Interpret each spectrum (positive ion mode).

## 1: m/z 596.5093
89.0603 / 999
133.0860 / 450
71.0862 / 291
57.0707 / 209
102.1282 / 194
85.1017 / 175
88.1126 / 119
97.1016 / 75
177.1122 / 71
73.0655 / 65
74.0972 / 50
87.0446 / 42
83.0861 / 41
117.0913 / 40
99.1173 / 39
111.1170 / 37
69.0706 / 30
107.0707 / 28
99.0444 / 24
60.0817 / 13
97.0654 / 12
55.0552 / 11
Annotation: Likely formula C32H66O8 ([M+NH4]+, ion C32H70NO8+). Elutes at 13.6 min. Energy setting: 30.
Possible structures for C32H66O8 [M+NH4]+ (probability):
CCCCCCCCCCCCCCCCCCOCCOCCOCCOCCOCCOCCOCCO, p=51%
not listed, p=49%
Assigned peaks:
m/z 57.0707 C4H9+
m/z 71.0862 C5H11+
m/z 73.0655 C4H9O+
m/z 83.0861 C6H11+
m/z 85.1017 C6H13+
m/z 87.0446 C4H7O2+
m/z 97.1016 C7H13+

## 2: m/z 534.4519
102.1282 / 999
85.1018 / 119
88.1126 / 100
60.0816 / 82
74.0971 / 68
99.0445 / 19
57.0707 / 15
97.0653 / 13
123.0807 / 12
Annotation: Precursor ion composition C33H60NO4+; no structure assigned. Elutes at 13.3 min. Energy setting: 30.
Assigned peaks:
m/z 60.0816 C3H10N+
m/z 74.0971 C4H12N+
m/z 85.1018 C6H13+
m/z 88.1126 C5H14N+
m/z 102.1282 C6H16N+

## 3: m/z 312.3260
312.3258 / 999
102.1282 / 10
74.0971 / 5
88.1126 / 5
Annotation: Composition C20H42NO+; not identified further. Elutes at 13.2 min. Energy setting: 30.
Possible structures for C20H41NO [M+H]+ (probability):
N,N-dipropyltetradecanamide, CCCCCCCCCCCCCC(=O)N(CCC)CCC, p=7%
N,N-diethylhexadecanamide, CCCCCCCCCCCCCCCC(=O)N(CC)CC, p=6%
not listed, p=87%
Assigned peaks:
m/z 74.0971 C4H12N+
m/z 88.1126 C5H14N+
m/z 102.1282 C6H16N+
m/z 312.3258 C20H42NO+ precursor

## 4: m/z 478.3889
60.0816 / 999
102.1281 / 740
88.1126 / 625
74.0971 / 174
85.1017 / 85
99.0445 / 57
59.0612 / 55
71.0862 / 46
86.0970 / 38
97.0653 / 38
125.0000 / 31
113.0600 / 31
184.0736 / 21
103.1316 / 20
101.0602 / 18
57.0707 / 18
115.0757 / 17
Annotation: Best ion formula, uncertain: C29H52NO4+. Elutes at 13.1 min. Energy setting: 30.
Assigned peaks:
m/z 71.0862 C5H11+
m/z 85.1017 C6H13+
m/z 99.0445 C5H7O2+

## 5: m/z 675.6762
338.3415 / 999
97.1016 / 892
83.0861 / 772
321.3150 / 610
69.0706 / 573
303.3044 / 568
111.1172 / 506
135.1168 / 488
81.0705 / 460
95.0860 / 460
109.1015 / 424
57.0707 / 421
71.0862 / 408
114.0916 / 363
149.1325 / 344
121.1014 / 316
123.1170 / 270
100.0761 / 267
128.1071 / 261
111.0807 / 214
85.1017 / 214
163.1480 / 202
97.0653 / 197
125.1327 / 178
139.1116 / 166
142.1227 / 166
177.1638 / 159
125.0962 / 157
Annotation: Composition C44H87N2O2+; not identified further. Elutes at 13.5 min. Energy setting: 30.
Assigned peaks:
m/z 57.0707 C4H9+
m/z 69.0706 C5H9+
m/z 71.0862 C5H11+
m/z 81.0705 C6H9+
m/z 83.0861 C6H11+
m/z 85.1017 C6H13+
m/z 95.0860 C7H11+
m/z 97.0653 C6H9O+
m/z 97.1016 C7H13+
m/z 100.0761 C5H10NO+
m/z 109.1015 C8H13+
m/z 111.0807 C7H11O+
m/z 111.1172 C8H15+
m/z 114.0916 C6H12NO+
m/z 121.1014 C9H13+
m/z 123.1170 C9H15+
m/z 125.0962 C8H13O+
m/z 125.1327 C9H17+
m/z 128.1071 C7H14NO+
m/z 135.1168 C10H15+
m/z 139.1116 C9H15O+
m/z 142.1227 C8H16NO+
m/z 149.1325 C11H17+
m/z 163.1480 C12H19+
m/z 177.1638 C13H21+
m/z 303.3044 C22H39+
m/z 321.3150 C22H41O+
m/z 338.3415 C22H44NO+

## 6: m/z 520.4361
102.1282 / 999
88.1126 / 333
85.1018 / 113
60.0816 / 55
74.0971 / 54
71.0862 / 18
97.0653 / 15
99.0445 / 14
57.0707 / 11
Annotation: Precursor ion composition C32H58NO4+; no structure assigned. Elutes at 13.4 min. Energy setting: 30.
Assigned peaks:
m/z 60.0816 C3H10N+
m/z 74.0971 C4H12N+
m/z 85.1018 C6H13+
m/z 88.1126 C5H14N+
m/z 102.1282 C6H16N+

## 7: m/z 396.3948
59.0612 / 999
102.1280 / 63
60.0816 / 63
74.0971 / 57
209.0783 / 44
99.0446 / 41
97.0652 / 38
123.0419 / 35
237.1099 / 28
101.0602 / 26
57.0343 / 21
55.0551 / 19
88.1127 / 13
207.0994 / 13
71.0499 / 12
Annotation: Composition C24H50N3O+; not identified further. Another ion of the same compound would help confirm this. Elutes at 13.6 min. Energy setting: 30.
Assigned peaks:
m/z 59.0612 C2H7N2+
m/z 60.0816 C3H10N+
m/z 74.0971 C4H12N+
m/z 102.1280 C6H16N+

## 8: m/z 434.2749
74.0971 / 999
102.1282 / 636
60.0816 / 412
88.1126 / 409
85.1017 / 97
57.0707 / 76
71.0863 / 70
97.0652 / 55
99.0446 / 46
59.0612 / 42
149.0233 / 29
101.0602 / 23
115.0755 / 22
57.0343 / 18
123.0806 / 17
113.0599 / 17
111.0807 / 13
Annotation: Formula only (level 4): ion C21H40NO8+; adduct uncertain. Elutes at 13.3 min. Energy setting: 30.
Assigned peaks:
m/z 57.0707 C4H9+
m/z 71.0863 C5H11+
m/z 85.1017 C6H13+
m/z 97.0652 C6H9O+
m/z 99.0446 C5H7O2+

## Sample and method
Source: Homo sapiens
Acquired on: Thermo Q Exactive Orbitrap
Extract: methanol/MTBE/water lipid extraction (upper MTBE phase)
Strain: MiaPaCa-2
Material: pancreatic cancer cells
Run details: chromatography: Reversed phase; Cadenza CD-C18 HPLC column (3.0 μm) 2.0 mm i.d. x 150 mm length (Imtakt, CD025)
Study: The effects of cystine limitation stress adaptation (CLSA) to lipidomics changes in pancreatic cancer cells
